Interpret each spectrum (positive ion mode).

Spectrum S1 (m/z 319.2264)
255.2117:30[C19H27+ loss of CH2O2 + H2O] 199.1497:33 185.1313:26 173.1326:26[C13H17+] 171.1195:30 159.1172:35[C12H15+] 157.1012:32[C12H13+] 155.0870:26 147.1164:26[C11H15+] 145.1009:68[C11H13+] 143.0848:56[C11H11+] 135.0803:25[C9H11O+] 133.1007:39[C10H13+] 131.0855:76[C10H11+] 129.0700:34[C10H9+] 123.1169:30[C9H15+] 121.1004:39[C9H13+] 119.0850:77[C9H11+] 117.0695:41[C9H9+] 109.1013:65[C8H13+] 107.0857:68[C8H11+] 105.0698:100[C8H9+] 95.0858:54[C7H11+] 93.0699:77[C7H9+] 91.0542:68[C7H7+] 81.0699:69[C6H9+] 79.0543:35[C6H7+] 69.0693:54[C5H9+]
Call: Likely formula C20H30O3 ([M+H]+, ion C20H31O3+). (p = 0.87). Eluted at 9.5 min.

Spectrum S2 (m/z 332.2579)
332.2578:28[precursor] 314.2474:16[C21H32NO+ loss of H2O] 286.2523:10[C20H32N+ loss of CH2O2] 204.1383:33[C13H18NO+] 176.1067:11[C11H14NO+] 148.1123:16[C10H14N+] 145.1007:15[C11H13+] 140.0704:54[C7H10NO2+] 131.0849:16[C10H11+] 123.0675:11[C7H9NO+•] 119.0858:15[C9H11+] 110.0607:12[C6H8NO+] 109.1012:16[C8H13+] 108.0809:13[C7H10N+] 107.0861:14[C8H11+] 105.0698:24[C8H9+] 95.0856:22[C7H11+] 94.0653:28[C6H8N+] 93.0699:18[C7H9+] 91.0540:19[C7H7+] 84.0808:11[C5H10N+] 82.0653:18[C5H8N+] 81.0699:44[C6H9+] 79.0541:15[C6H7+] 69.0696:100[C5H9+] 67.0540:19[C5H7+] 60.0441:11[C2H6NO+] 55.0540:19[C4H7+]
Call: Likely formula C21H33NO2 ([M+H]+, ion C21H34NO2+). (p = 0.86). Eluted at 9.5 min.

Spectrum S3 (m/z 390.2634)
390.2616:8[precursor] 372.2517:14[C23H34NO3+ loss of H2O] 358.2420:15 341.2374:12 341.2281:11 340.2287:37[C22H30NO2+ loss of CH6O2] 260.1639:14[C16H22NO2+] 258.1467:11 256.1315:9 248.1320:8 231.1228:14 230.1178:84[C14H16NO2+] 218.1176:11[C13H16NO2+] 217.1044:13 216.1019:100[C13H14NO2+] 204.1012:11[C12H14NO2+] 202.0857:43[C12H12NO2+] 190.0878:21 188.0694:14 178.0859:8[C10H12NO2+] 170.0956:11[C12H12N+] 152.0737:10 138.0549:60[C7H8NO2+] 111.0810:12[C7H11O+] 109.1017:19[C8H13+] 95.0849:10[C7H11+] 81.0696:11[C6H9+] 69.0692:7[C5H9+]
Call: Likely formula C23H35NO4 ([M+H]+, ion C23H36NO4+). (p = 0.96). Eluted at 9.5 min.

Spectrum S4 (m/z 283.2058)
283.2061:100[precursor] 265.1997:40 255.2108:37[C19H27+ loss of CO] 227.1393:23 209.1313:33[C16H17+ loss of C4H10O] 199.1479:43[C15H19+ loss of C5H8O] 197.1311:32 195.1161:23[C15H15+ loss of C5H12O] 185.1366:33 183.1185:29 181.0974:22 169.0996:38 157.1019:52[C12H13+] 155.0852:24[C12H11+] 145.1004:63[C11H13+] 143.0862:41[C11H11+] 142.0769:27[C11H10+•] 133.1004:31[C10H13+] 131.0850:42[C10H11+] 129.0691:30[C10H9+] 121.1011:26[C9H13+] 119.0850:49[C9H11+] 117.0697:29[C9H9+] 109.1006:26[C8H13+] 107.0856:34[C8H11+] 105.0700:76[C8H9+] 95.0857:32[C7H11+] 91.0538:32[C7H7+]
Call: Ion formula C20H27O+; adduct and structure open. (p = 0.99). Eluted at 9.6 min.

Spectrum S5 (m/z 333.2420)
204.1388:19 199.1493:19 173.1332:20[C13H17+] 173.0966:27[C12H13O+] 171.1198:20 161.0956:21[C11H13O+] 159.1174:25[C12H15+] 157.1009:35[C12H13+] 147.0802:35[C10H11O+] 145.1006:63[C11H13+] 143.0850:49[C11H11+] 140.0704:40 133.1019:22[C10H13+] 133.0642:23[C9H9O+] 131.0854:75[C10H11+] 121.1013:27[C9H13+] 119.0858:73[C9H11+] 117.0696:25[C9H9+] 109.1012:76[C8H13+] 107.0854:49[C8H11+] 105.0696:92[C8H9+] 95.0850:54[C7H11+] 93.0694:54[C7H9+] 91.0542:46[C7H7+] 81.0694:70[C6H9+] 79.0540:28[C6H7+] 69.0695:100[C5H9+] 55.0543:28[C4H7+]
Call: Ion formula C21H33O3+; adduct and structure open. (p = 1.00). Eluted at 9.7 min.

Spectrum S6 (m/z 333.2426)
204.1398:23 183.1145:20 173.1323:27[C13H17+] 173.0985:22 171.1172:26[C13H15+] 159.1166:28[C12H15+] 157.1012:33[C12H13+] 155.0855:21[C12H11+] 147.0795:21[C10H11O+] 145.1010:66[C11H13+] 143.0852:47[C11H11+] 140.0705:32 133.1005:28[C10H13+] 131.0855:80[C10H11+] 129.0697:22[C10H9+] 121.1011:27[C9H13+] 119.0861:56[C9H11+] 117.0698:29[C9H9+] 109.1016:52[C8H13+] 107.0860:33[C8H11+] 105.0703:86[C8H9+] 95.0860:57[C7H11+] 93.0700:42[C7H9+] 91.0546:62[C7H7+] 81.0700:56[C6H9+] 79.0537:27[C6H7+] 69.0697:100[C5H9+] 55.0540:29[C4H7+]
Call: Ion formula C21H33O3+; adduct and structure open. (p = 1.00). Eluted at 9.7 min.

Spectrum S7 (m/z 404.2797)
386.2706:17[C24H36NO3+ loss of H2O] 372.2559:18 355.2486:20 354.2428:65[C23H32NO2+ loss of CH6O2] 274.1770:19 272.1676:9 270.1519:10 245.1356:14 244.1334:76[C15H18NO2+] 231.1203:23 230.1170:100[C14H16NO2+] 218.1159:11 217.1097:10[C13H15NO2+•] 216.1009:32[C13H14NO2+] 204.1015:19[C12H14NO2+] 202.0868:10[C12H12NO2+] 184.1142:13 182.0792:10 180.1020:12[C10H14NO2+] 166.0849:21 152.0702:94[C8H10NO2+] 123.1167:13[C9H15+] 111.0802:29[C7H11O+] 109.1006:11[C8H13+] 107.0859:9[C8H11+] 93.0693:13[C7H9+] 81.0699:15[C6H9+] 69.0686:12
Call: Likely formula C24H37NO4 ([M+H]+, ion C24H38NO4+). (p = 0.85). Eluted at 9.7 min.

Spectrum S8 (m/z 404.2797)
404.2806:18 386.2728:13 372.2620:15 372.2516:17[C23H34NO3+ loss of CH4O] 355.2457:13 354.2438:65[C23H32NO2+ loss of CH6O2] 274.1822:23 262.1423:11[C15H20NO3+] 245.1387:15 244.1320:76[C15H18NO2+] 231.1203:12 230.1172:100[C14H16NO2+] 218.1190:13 216.1017:31[C13H14NO2+] 206.1160:10 204.1029:21[C12H14NO2+] 184.1125:12[C13H14N+] 180.1003:10 166.0881:15 157.1008:10[C12H13+] 152.0709:87[C8H10NO2+] 123.1160:12[C9H15+] 111.0813:26[C7H11O+] 109.1015:19[C8H13+] 107.0852:10[C8H11+] 95.0851:11[C7H11+] 93.0689:10 81.0698:20[C6H9+]
Call: Likely formula C24H37NO4 ([M+H]+, ion C24H38NO4+). (p = 0.84). Eluted at 9.7 min.

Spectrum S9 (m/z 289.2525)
289.2568:16 271.2406:32[C20H31+ loss of H2O] 215.1789:19[C16H23+ loss of C4H10O] 175.1487:19[C13H19+] 173.1330:14[C13H17+] 163.1472:20[C12H19+] 161.1321:25[C12H17+] 159.1169:22[C12H15+] 149.1324:34[C11H17+] 147.1166:29[C11H15+] 145.1007:23[C11H13+] 137.1340:10 135.1169:53[C10H15+] 133.1017:33[C10H13+] 123.1171:23[C9H15+] 121.1007:94[C9H13+] 119.0856:57[C9H11+] 109.1012:70[C8H13+] 107.0855:93[C8H11+] 105.0699:42[C8H9+] 95.0855:100[C7H11+] 93.0699:66[C7H9+] 91.0539:28[C7H7+] 83.0852:16[C6H11+] 81.0699:83[C6H9+] 79.0544:19[C6H7+] 69.0694:27[C5H9+] 55.0538:15[C4H7+]
Call: Ion formula C20H33O+; adduct and structure open. (p = 1.00). Eluted at 9.8 min.

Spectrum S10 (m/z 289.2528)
289.2521:17[precursor] 271.2411:37[C20H31+ loss of H2O] 231.2111:14[C17H27+ loss of C3H6O] 215.1788:21[C16H23+ loss of C4H10O] 175.1480:24[C13H19+] 163.1476:19[C12H19+] 161.1317:29[C12H17+] 159.1165:26[C12H15+] 149.1324:30[C11H17+] 147.1165:31[C11H15+] 145.1004:24[C11H13+] 135.1168:51[C10H15+] 133.1009:36[C10H13+] 123.1165:29[C9H15+] 121.1009:94[C9H13+] 119.0853:40[C9H11+] 109.1013:62[C8H13+] 107.0855:99[C8H11+] 105.0698:49[C8H9+] 95.0856:100[C7H11+] 93.0697:76[C7H9+] 91.0534:21[C7H7+] 83.0853:17[C6H11+] 81.0696:90[C6H9+] 79.0539:16[C6H7+] 69.0696:38[C5H9+] 67.0538:17[C5H7+] 55.0540:24[C4H7+]
Call: Ion formula C20H33O+; adduct and structure open. (p = 1.00). Eluted at 9.9 min.

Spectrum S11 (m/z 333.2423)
333.2420:96[precursor] 255.2102:20[C19H27+ loss of C2H6O3] 199.1484:18[C15H19+] 173.1306:15 172.1117:14 171.1163:15[C13H15+] 159.1174:18[C12H15+] 157.1007:27[C12H13+] 147.1168:32[C11H15+] 147.0797:15[C10H11O+] 145.1013:37[C11H13+] 143.0852:27[C11H11+] 135.1165:15[C10H15+] 133.1015:24[C10H13+] 131.0853:46[C10H11+] 123.1176:15[C9H15+] 121.1015:19[C9H13+] 119.0852:48[C9H11+] 109.1018:42[C8H13+] 107.0855:40[C8H11+] 105.0701:55[C8H9+] 95.0855:40[C7H11+] 93.0702:39[C7H9+] 91.0543:41[C7H7+] 81.0699:44[C6H9+] 69.0697:100[C5H9+] 67.0542:16[C5H7+] 55.0544:31[C4H7+]
Call: Ion formula C21H33O3+; adduct and structure open. (p = 1.00). Eluted at 9.9 min.

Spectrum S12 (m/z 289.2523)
289.2529:18[precursor] 271.2418:35[C20H31+ loss of H2O] 215.1791:16[C16H23+ loss of C4H10O] 175.1481:18[C13H19+] 173.1317:16[C13H17+] 163.1476:19[C12H19+] 161.1320:24[C12H17+] 159.1163:32[C12H15+] 149.1322:28[C11H17+] 147.1169:28[C11H15+] 145.1014:21[C11H13+] 137.1329:19[C10H17+] 135.1164:45[C10H15+] 133.1010:34[C10H13+] 123.1161:22[C9H15+] 121.1011:87[C9H13+] 119.0855:54[C9H11+] 109.1011:59[C8H13+] 107.0855:90[C8H11+] 105.0700:44[C8H9+] 95.0855:100[C7H11+] 93.0697:78[C7H9+] 91.0546:25[C7H7+] 83.0851:21[C6H11+] 81.0699:85[C6H9+] 79.0541:18[C6H7+] 69.0695:32[C5H9+] 55.0541:21[C4H7+]
Call: Ion formula C20H33O+; adduct and structure open. (p = 1.00). Eluted at 9.9 min.

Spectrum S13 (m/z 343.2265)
343.2287:10[precursor] 284.2091:21 283.2052:100[C20H27O+ loss of C2H4O2] 255.2099:9[C19H27+ loss of C3H4O3] 241.1583:9[C17H21O+] 227.1427:22[C16H19O+] 199.1481:15[C15H19+] 199.1114:10[C14H15O+] 185.1317:8[C14H17+] 185.0964:15[C13H13O+] 171.1166:13[C13H15+] 171.0802:19[C12H11O+] 159.1169:8[C12H15+] 157.1010:20[C12H13+] 145.1014:12[C11H13+] 143.0853:17[C11H11+] 133.1009:7[C10H13+] 131.0859:12[C10H11+] 129.0702:8[C10H9+] 119.0856:11[C9H11+] 107.0863:12[C8H11+] 105.0700:15[C8H9+] 95.0854:11[C7H11+] 93.0695:11[C7H9+] 91.0540:8[C7H7+] 81.0699:9[C6H9+] 69.0700:7[C5H9+] 55.0540:9[C4H7+]
Call: Ion formula C22H31O3+; adduct and structure open. (p = 1.00). Eluted at 9.9 min.

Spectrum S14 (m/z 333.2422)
333.2418:54[precursor] 199.1487:21[C15H19+] 185.1314:17[C14H17+] 172.1123:30 171.1178:22 159.1164:19[C12H15+] 158.0972:24 157.1013:32[C12H13+] 147.1169:18[C11H15+] 147.0809:17[C10H11O+] 145.1008:49[C11H13+] 143.0853:41[C11H11+] 133.1005:22[C10H13+] 131.0854:56[C10H11+] 129.0695:17[C10H9+] 121.1009:18[C9H13+] 119.0853:54[C9H11+] 117.0703:18[C9H9+] 109.1015:47[C8H13+] 107.0854:32[C8H11+] 105.0701:63[C8H9+] 95.0857:34[C7H11+] 93.0700:45[C7H9+] 91.0541:45[C7H7+] 81.0700:44[C6H9+] 79.0545:18[C6H7+] 69.0699:100[C5H9+] 55.0540:36[C4H7+]
Call: Ion formula C21H33O3+; adduct and structure open. (p = 1.00). Eluted at 9.9 min.

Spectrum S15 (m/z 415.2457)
415.2445:100[precursor] 385.2270:1 384.2219:7 383.2183:33[C22H32NaO4+ loss of CH4O] 355.2444:1 355.2343:1 323.1969:2[C20H28NaO2+ loss of C3H8O3] 145.1010:1 131.0856:1 107.0860:1 105.0697:1 93.0693:1 84.0803:1
Call: Likely formula C23H36O5 ([M+Na]+, ion C23H36NaO5+). (p = 0.95). Eluted at 9.9 min.

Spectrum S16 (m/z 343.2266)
343.2265:9[precursor] 284.2088:23 283.2051:100[C20H27O+ loss of C2H4O2] 255.2111:10[C19H27+ loss of C3H4O3] 241.1582:10[C17H21O+] 227.1423:19[C16H19O+] 213.1269:7[C15H17O+] 199.1482:12[C15H19+] 199.1121:10[C14H15O+] 185.1320:8[C14H17+] 185.0957:12[C13H13O+] 171.1168:11[C13H15+] 171.0799:16[C12H11O+] 159.1165:8[C12H15+] 157.1011:18[C12H13+] 155.0852:7[C12H11+] 145.1009:12[C11H13+] 143.0853:18[C11H11+] 131.0848:14[C10H11+] 129.0693:10[C10H9+] 119.0855:13[C9H11+] 107.0853:12[C8H11+] 105.0701:16[C8H9+] 95.0857:9[C7H11+] 93.0697:8[C7H9+] 81.0697:9[C6H9+] 69.0697:7[C5H9+] 55.0540:9[C4H7+]
Call: Ion formula C22H31O3+; adduct and structure open. (p = 1.00). Eluted at 9.9 min.

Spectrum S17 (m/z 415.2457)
415.2455:100[precursor] 385.2278:1 384.2230:8 383.2191:37[C22H32NaO4+ loss of CH4O] 323.1994:2 131.0860:1 109.1005:1 84.0811:1 69.0703:1
Call: Likely formula C23H36O5 ([M+Na]+, ion C23H36NaO5+). (p = 0.96). Eluted at 9.9 min.

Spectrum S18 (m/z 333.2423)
199.1477:14[C15H19+] 185.1325:10[C14H17+] 173.1328:10[C13H17+] 173.0962:9[C12H13O+] 171.1169:15[C13H15+] 159.1164:13[C12H15+] 157.1004:19[C12H13+] 155.0854:9[C12H11+] 147.0805:12[C10H11O+] 145.1013:28[C11H13+] 143.0849:27[C11H11+] 133.1011:13[C10H13+] 131.0852:36[C10H11+] 129.0694:12[C10H9+] 121.1011:9[C9H13+] 119.0854:35[C9H11+] 117.0697:13[C9H9+] 109.1012:24[C8H13+] 107.0858:18[C8H11+] 105.0698:40[C8H9+] 95.0854:20[C7H11+] 93.0700:26[C7H9+] 91.0542:35[C7H7+] 81.0700:34[C6H9+] 79.0542:13[C6H7+] 69.0696:100[C5H9+] 67.0540:16[C5H7+] 55.0539:22[C4H7+]
Call: Ion formula C21H33O3+; adduct and structure open. (p = 1.00). Eluted at 9.9 min.

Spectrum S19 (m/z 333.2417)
199.1481:9[C15H19+] 185.1320:7[C14H17+] 173.1319:7[C13H17+] 173.0952:6[C12H13O+] 171.1165:10[C13H15+] 159.1168:8[C12H15+] 157.1008:13[C12H13+] 155.0851:6[C12H11+] 147.0800:8[C10H11O+] 145.1008:20[C11H13+] 143.0852:15[C11H11+] 133.1011:8[C10H13+] 131.0853:23[C10H11+] 129.0697:8[C10H9+] 119.0855:23[C9H11+] 117.0700:9[C9H9+] 109.1018:20[C8H13+] 107.0858:15[C8H11+] 105.0701:34[C8H9+] 95.0856:19[C7H11+] 93.0700:23[C7H9+] 91.0542:36[C7H7+] 81.0697:38[C6H9+] 79.0541:15[C6H7+] 73.0646:6[C4H9O+] 69.0696:100[C5H9+] 67.0541:16[C5H7+] 55.0540:18[C4H7+]
Call: Ion formula C21H33O3+; adduct and structure open. (p = 1.00). Eluted at 9.9 min.

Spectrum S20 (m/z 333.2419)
255.2110:5[C19H27+ loss of C2H6O3] 199.1481:8[C15H19+] 185.1322:6[C14H17+] 173.1325:6[C13H17+] 173.0961:6[C12H13O+] 171.1165:9[C13H15+] 159.1168:7[C12H15+] 157.1007:13[C12H13+] 147.0806:7[C10H11O+] 145.1010:18[C11H13+] 143.0853:15[C11H11+] 133.1015:6[C10H13+] 131.0855:21[C10H11+] 129.0699:9[C10H9+] 121.1012:5[C9H13+] 119.0857:24[C9H11+] 117.0699:9[C9H9+] 109.1019:20[C8H13+] 107.0857:15[C8H11+] 105.0701:32[C8H9+] 95.0856:18[C7H11+] 93.0700:23[C7H9+] 91.0543:37[C7H7+] 81.0698:37[C6H9+] 79.0541:15[C6H7+] 69.0696:100[C5H9+] 67.0540:16[C5H7+] 55.0539:17[C4H7+]
Call: Ion formula C21H33O3+; adduct and structure open. (p = 1.00). Eluted at 10.0 min.

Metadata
Organism or sample type: Dictyotales
Acquired on: UHPLC-ESI-MS qTof
Preparation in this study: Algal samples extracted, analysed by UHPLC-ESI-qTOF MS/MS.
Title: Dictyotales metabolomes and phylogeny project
